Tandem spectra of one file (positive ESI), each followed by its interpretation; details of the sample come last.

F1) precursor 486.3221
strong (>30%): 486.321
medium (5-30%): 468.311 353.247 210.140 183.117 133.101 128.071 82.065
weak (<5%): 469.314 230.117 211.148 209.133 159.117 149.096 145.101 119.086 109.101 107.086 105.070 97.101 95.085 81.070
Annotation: The ion is C29H44NO5+. Retention time: 4.0 min.
Annotated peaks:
  486.321 C29H44NO5+ precursor
  468.311 C29H42NO4+
  353.247 C24H33O2+
  230.117 C14H16NO2+
  211.148 C16H19+
  210.140 C16H18+•
  209.133 C16H17+
  183.117 C14H15+
  159.117 C12H15+
  149.096 C10H13O+
  145.101 C11H13+
  133.101 C10H13+
  128.071 C6H10NO2+
  119.086 C9H11+
  109.101 C8H13+
  107.086 C8H11+
  105.070 C8H9+
  97.101 C7H13+
  95.085 C7H11+
  82.065 C5H8N+
  81.070 C6H9+

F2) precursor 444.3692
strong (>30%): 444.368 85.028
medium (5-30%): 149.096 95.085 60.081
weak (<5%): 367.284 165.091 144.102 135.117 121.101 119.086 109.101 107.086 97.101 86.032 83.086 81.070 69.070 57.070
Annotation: Lipid: CAR 18:0;O (C25H49NO5, [M+H]+). Retention time: 4.9 min.
Annotated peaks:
  444.368 C25H50NO5+ precursor
  165.091 C10H13O2+
  149.096 C10H13O+
  119.086 C9H11+
  95.085 C7H11+
  85.028 C4H5O2+
  81.070 C6H9+
  60.081 C3H10N+

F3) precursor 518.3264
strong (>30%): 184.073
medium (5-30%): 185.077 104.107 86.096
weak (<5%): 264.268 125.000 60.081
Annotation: LPC 18:3, C26H48NO7P, [M+H]+; lysophosphatidylcholine by its class-specific fragments. Retention time: 4.9 min.
Annotated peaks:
  184.073 C5H15NO4P+
  125.000 C2H6O4P+
  104.107 C5H14NO+
  86.096 C5H12N+

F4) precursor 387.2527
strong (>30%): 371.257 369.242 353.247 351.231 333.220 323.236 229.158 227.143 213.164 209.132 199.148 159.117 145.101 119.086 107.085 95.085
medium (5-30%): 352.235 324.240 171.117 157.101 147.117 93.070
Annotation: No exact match. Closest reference: 3-alpha-7-beta-12-keto, CC(CCC(=O)O)C1CCC2C3C(O)CC4CC(O)CCC4(C)C3CC(=O)C12C ([M+H-2H2O]+ 371.2581), shifted by +15.9949 (+O). That gives C24H35O4+. The scaffold is a hypothesis. Retention time: 3.9 min.
Annotated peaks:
  369.242 C24H33O3+
  351.231 C24H31O2+
  333.220 C24H29O+
  323.236 C23H31O+
  229.158 C16H21O+
  227.143 C16H19O+
  213.164 C16H21+
  209.132 C16H17+
  199.148 C15H19+
  171.117 C13H15+
  159.117 C12H15+
  157.101 C12H13+
  147.117 C11H15+
  145.101 C11H13+
  119.086 C9H11+
  107.085 C8H11+
  95.085 C7H11+

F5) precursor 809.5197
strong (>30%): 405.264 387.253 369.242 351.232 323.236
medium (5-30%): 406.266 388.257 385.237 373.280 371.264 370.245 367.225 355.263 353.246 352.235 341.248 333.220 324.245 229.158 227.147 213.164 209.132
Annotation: The ion is C48H73O10+. Class: Steroids and steroid derivatives. Retention time: 3.9 min.
Annotated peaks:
  405.264 C24H37O5+
  387.253 C24H35O4+
  385.237 C24H33O4+
  369.242 C24H33O3+
  367.225 C24H31O3+
  355.263 C24H35O2+
  353.246 C24H33O2+
  351.232 C24H31O2+
  341.248 C23H33O2+
  333.220 C24H29O+
  323.236 C23H31O+
  229.158 C16H21O+
  213.164 C16H21+
  209.132 C16H17+

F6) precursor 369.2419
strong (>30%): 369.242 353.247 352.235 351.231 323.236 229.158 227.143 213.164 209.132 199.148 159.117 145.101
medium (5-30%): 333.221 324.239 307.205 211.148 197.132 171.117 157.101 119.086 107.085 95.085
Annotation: The ion is C24H33O3+. Class: Steroids and steroid derivatives. Possibly formed in the source. Co-elutes with F4, which gives this ion as a fragment: possibly formed in the source. Retention time: 3.9 min.
Annotated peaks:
  369.242 C24H33O3+ precursor
  351.231 C24H31O2+
  333.221 C24H29O+
  323.236 C23H31O+
  307.205 C22H27O+
  229.158 C16H21O+
  227.143 C16H19O+
  213.164 C16H21+
  211.148 C16H19+
  209.132 C16H17+
  199.148 C15H19+
  197.132 C15H17+
  171.117 C13H15+
  159.117 C12H15+
  157.101 C12H13+
  145.101 C11H13+
  119.086 C9H11+
  107.085 C8H11+
  95.085 C7H11+

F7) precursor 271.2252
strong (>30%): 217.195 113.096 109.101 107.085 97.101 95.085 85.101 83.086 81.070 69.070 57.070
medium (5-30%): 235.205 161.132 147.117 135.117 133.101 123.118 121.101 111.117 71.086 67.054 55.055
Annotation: Level 3: related to FA 18:2;O, with -C2H2 (-26.0157 Da). So [M+H]+ of C16H30O3. Suggests C2H2 fewer. The formula is firmer than the structure. Retention time: 5.3 min.
Annotated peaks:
  235.205 C16H27O+
  217.195 C16H25+
  147.117 C11H15+
  135.117 C10H15+
  133.101 C10H13+
  121.101 C9H13+
  113.096 C7H13O+
  111.117 C8H15+
  109.101 C8H13+
  107.085 C8H11+
  97.101 C7H13+
  95.085 C7H11+
  85.101 C6H13+
  83.086 C6H11+
  81.070 C6H9+
  71.086 C5H11+
  69.070 C5H9+
  67.054 C5H7+
  57.070 C4H9+
  55.055 C4H7+

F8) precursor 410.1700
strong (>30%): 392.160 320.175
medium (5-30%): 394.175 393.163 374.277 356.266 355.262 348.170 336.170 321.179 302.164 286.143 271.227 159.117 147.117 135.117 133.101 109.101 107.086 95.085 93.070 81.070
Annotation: Level 4: C20H22F3N3O3 | [M+H]+. Retention time: 4.6 min.
Annotated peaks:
  392.160 C20H21F3N3O2+
  109.101 C8H13+
  95.085 C7H11+
  81.070 C6H9+

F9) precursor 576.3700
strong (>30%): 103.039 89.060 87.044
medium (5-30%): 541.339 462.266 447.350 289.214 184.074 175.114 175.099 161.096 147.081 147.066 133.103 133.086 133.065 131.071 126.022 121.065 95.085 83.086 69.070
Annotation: Likely formula C29H50O10 ([M+NH4]+, ion C29H54NO10+). Retention time: 4.6 min.
Annotated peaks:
  541.339 C29H49O9+
  462.266 C22H40NO9+
  447.350 C28H47O4+
  289.214 C19H29O2+
  184.074 C9H12O4+•
  161.096 C11H13O+
  147.081 C10H11O+
  147.066 C6H11O4+
  133.086 C6H13O3+
  133.065 C9H9O+
  131.071 C6H11O3+
  121.065 C8H9O+
  103.039 C4H7O3+
  95.085 C7H11+
  89.060 C4H9O2+
  87.044 C4H7O2+
  83.086 C6H11+
  69.070 C5H9+

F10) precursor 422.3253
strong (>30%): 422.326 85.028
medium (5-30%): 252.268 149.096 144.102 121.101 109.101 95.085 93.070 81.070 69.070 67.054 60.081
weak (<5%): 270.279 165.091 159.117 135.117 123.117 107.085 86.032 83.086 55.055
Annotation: The ion is C25H44NO4+. Class: Fatty Acyls. Retention time: 5.1 min.
Annotated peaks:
  422.326 C25H44NO4+ precursor
  270.279 C17H36NO+
  252.268 C17H34N+
  149.096 C10H13O+
  144.102 C7H14NO2+
  135.117 C10H15+
  123.117 C9H15+
  121.101 C9H13+
  109.101 C8H13+
  107.085 C8H11+
  95.085 C7H11+
  93.070 C7H9+
  85.028 C4H5O2+
  81.070 C6H9+
  69.070 C5H9+
  67.054 C5H7+
  60.081 C3H10N+
  55.055 C4H7+

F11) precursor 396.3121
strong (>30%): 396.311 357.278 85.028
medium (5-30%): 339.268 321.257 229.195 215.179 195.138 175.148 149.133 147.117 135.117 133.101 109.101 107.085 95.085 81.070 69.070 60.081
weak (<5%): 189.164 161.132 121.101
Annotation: The ion is C23H42NO4+. Class: Fatty Acyls. Retention time: 5.0 min.
Annotated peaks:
  396.311 C23H42NO4+ precursor
  215.179 C16H23+
  195.138 C12H19O2+
  189.164 C14H21+
  175.148 C13H19+
  161.132 C12H17+
  149.133 C11H17+
  147.117 C11H15+
  135.117 C10H15+
  133.101 C10H13+
  121.101 C9H13+
  109.101 C8H13+
  107.085 C8H11+
  95.085 C7H11+
  85.028 C4H5O2+
  81.070 C6H9+
  69.070 C5H9+
  60.081 C3H10N+

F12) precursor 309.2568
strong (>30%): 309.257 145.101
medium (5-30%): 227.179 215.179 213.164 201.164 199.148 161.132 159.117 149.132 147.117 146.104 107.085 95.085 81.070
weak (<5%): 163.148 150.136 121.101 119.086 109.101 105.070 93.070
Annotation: The ion is C23H33+. Possibly formed in the source. Retention time: 4.8 min.
Annotated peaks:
  309.257 C23H33+ precursor
  227.179 C17H23+
  215.179 C16H23+
  213.164 C16H21+
  201.164 C15H21+
  199.148 C15H19+
  163.148 C12H19+
  161.132 C12H17+
  159.117 C12H15+
  149.132 C11H17+
  147.117 C11H15+
  145.101 C11H13+
  121.101 C9H13+
  119.086 C9H11+
  109.101 C8H13+
  107.085 C8H11+
  105.070 C8H9+
  95.085 C7H11+
  93.070 C7H9+
  81.070 C6H9+

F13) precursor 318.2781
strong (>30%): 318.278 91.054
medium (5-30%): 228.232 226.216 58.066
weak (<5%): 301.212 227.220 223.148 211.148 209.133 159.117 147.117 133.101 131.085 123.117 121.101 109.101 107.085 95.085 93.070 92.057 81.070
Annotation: Likely formula C21H36NO ([M]+, ion C21H36NO+). Class: Benzene and substituted derivatives. Retention time: 4.0 min.
Annotated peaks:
  318.278 C21H36NO+ precursor
  228.232 C14H30NO+
  226.216 C14H28NO+
  91.054 C7H7+
  58.066 C3H8N+
Ranked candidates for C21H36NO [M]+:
  CC(=O)CCCCCCCCCC[N+](C)(C)Cc1ccccc1 (in silico) (0.17)
  none of these (0.83)

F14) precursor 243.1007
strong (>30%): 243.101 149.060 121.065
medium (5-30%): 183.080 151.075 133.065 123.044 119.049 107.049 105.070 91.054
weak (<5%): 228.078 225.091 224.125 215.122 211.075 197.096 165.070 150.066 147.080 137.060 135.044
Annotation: The ion is C15H15O3+. Class: Stilbenes. Retention time: 4.0 min.
Annotated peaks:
  243.101 C15H15O3+ precursor
  225.091 C15H13O2+
  211.075 C14H11O2+
  197.096 C14H13O+
  183.080 C13H11O+
  165.070 C13H9+
  151.075 C9H11O2+
  150.066 C9H10O2+•
  149.060 C9H9O2+
  147.080 C10H11O+
  137.060 C8H9O2+
  135.044 C8H7O2+
  133.065 C9H9O+
  123.044 C7H7O2+
  121.065 C8H9O+
  119.049 C8H7O+
  107.049 C7H7O+
  105.070 C8H9+
  91.054 C7H7+

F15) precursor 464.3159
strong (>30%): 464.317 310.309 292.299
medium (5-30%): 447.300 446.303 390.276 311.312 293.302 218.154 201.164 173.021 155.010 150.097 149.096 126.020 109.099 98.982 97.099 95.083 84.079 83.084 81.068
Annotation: [M+H]+ of LPE O-18:2, C23H46NO6P. Retention time: 5.3 min.
Annotated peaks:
  464.317 C23H47NO6P+ precursor
  446.303 C23H45NO5P+
  390.276 C20H41NO4P+
  310.309 C20H40NO+
  292.299 C20H38N+
  218.154 C14H20NO+
  201.164 C15H21+
  173.021 C3H10O6P+
  155.010 C3H8O5P+
  149.096 C10H13O+

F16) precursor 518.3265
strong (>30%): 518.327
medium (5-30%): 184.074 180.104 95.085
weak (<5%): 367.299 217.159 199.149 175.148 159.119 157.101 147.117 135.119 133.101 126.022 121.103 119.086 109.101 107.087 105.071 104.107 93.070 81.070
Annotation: lysophosphatidylcholine; LPC 18:3; C26H48NO7P; [M+H]+. Retention time: 4.5 min.
Annotated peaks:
  518.327 C26H49NO7P+ precursor
  217.159 C15H21O+
  199.149 C15H19+
  184.074 C5H15NO4P+
  175.148 C13H19+
  157.101 C12H13+
  147.117 C11H15+
  133.101 C10H13+
  119.086 C9H11+
  109.101 C8H13+
  107.087 C8H11+
  105.071 C8H9+
  104.107 C5H14NO+
  95.085 C7H11+
  93.070 C7H9+
  81.070 C6H9+

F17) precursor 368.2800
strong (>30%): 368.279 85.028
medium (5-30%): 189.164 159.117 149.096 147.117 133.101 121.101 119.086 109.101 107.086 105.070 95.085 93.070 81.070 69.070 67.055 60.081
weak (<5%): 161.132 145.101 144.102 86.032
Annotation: The ion is C21H38NO4+. Class: Fatty Acyls. Retention time: 4.7 min.
Annotated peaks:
  368.279 C21H38NO4+ precursor
  189.164 C14H21+
  161.132 C12H17+
  159.117 C12H15+
  149.096 C10H13O+
  147.117 C11H15+
  145.101 C11H13+
  144.102 C7H14NO2+
  133.101 C10H13+
  121.101 C9H13+
  119.086 C9H11+
  109.101 C8H13+
  107.086 C8H11+
  105.070 C8H9+
  95.085 C7H11+
  93.070 C7H9+
  85.028 C4H5O2+
  81.070 C6H9+
  69.070 C5H9+
  67.055 C5H7+
  60.081 C3H10N+

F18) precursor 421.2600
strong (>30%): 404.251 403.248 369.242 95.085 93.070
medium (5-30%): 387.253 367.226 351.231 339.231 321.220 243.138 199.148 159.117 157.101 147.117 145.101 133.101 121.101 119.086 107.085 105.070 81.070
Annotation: The ion is C24H37O6+. Class: Steroids and steroid derivatives. Retention time: 4.1 min.
Annotated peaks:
  403.248 C24H35O5+
  367.226 C24H31O3+
  339.231 C23H31O2+
  321.220 C23H29O+
  243.138 C16H19O2+
  199.148 C15H19+
  159.117 C12H15+
  157.101 C12H13+
  147.117 C11H15+
  145.101 C11H13+
  133.101 C10H13+
  121.101 C9H13+
  119.086 C9H11+
  107.085 C8H11+
  105.070 C8H9+
  95.085 C7H11+
  93.070 C7H9+
  81.070 C6H9+

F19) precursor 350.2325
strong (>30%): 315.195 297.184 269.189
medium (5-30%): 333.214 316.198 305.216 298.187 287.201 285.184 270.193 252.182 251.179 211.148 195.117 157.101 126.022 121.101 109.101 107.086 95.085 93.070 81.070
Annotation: Likely formula C20H28O4 ([M+NH4]+, ion C20H32NO4+). Retention time: 4.0 min.
Annotated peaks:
  315.195 C20H27O3+
  297.184 C20H25O2+
  287.201 C19H27O2+
  285.184 C19H25O2+
  269.189 C19H25O+
  251.179 C19H23+
  157.101 C12H13+
  121.101 C9H13+
  109.101 C8H13+
  107.086 C8H11+
  95.085 C7H11+
  93.070 C7H9+
  81.070 C6H9+
Ranked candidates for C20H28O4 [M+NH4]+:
  CC(C)(O)c1ccc2c(c1)C(O)CC1C(C)(C(=O)O)CCCC21C (0.05)
  C=C1C(O)CCC2(CO)CCC34C(=O)OC(CC3C)C3CC1C2C34 (0.03)
  7beta,12alpha-Dihydroxykaurenolide, C=C1CC23CC1C(O)CC2C1(C)CCCC2(C)C(=O)OC(C21)C3O (0.03)
  none of these (0.89)

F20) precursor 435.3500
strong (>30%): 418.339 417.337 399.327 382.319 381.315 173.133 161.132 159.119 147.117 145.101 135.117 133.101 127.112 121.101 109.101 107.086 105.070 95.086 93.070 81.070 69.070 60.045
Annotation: The ion is C27H47O4+. Class: Steroids and steroid derivatives. Retention time: 4.7 min.
Annotated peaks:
  417.337 C27H45O3+
  399.327 C27H43O2+
  381.315 C27H41O+
  173.133 C13H17+
  161.132 C12H17+
  147.117 C11H15+
  145.101 C11H13+
  135.117 C10H15+
  133.101 C10H13+
  127.112 C8H15O+
  121.101 C9H13+
  109.101 C8H13+
  107.086 C8H11+
  105.070 C8H9+
  95.086 C7H11+
  93.070 C7H9+
  81.070 C6H9+
  69.070 C5H9+

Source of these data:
Species: Mus musculus
MS platform: Q Exactive
Preparation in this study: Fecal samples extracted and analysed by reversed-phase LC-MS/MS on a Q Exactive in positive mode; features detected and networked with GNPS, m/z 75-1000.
Treatment: air (control)
Health: healthy
Method: RPLC positive mode Q Exactive
Genotype: Ldlr knockout
Medium: high-fat diet
Material: feces
Time: age 13 weeks
Dataset: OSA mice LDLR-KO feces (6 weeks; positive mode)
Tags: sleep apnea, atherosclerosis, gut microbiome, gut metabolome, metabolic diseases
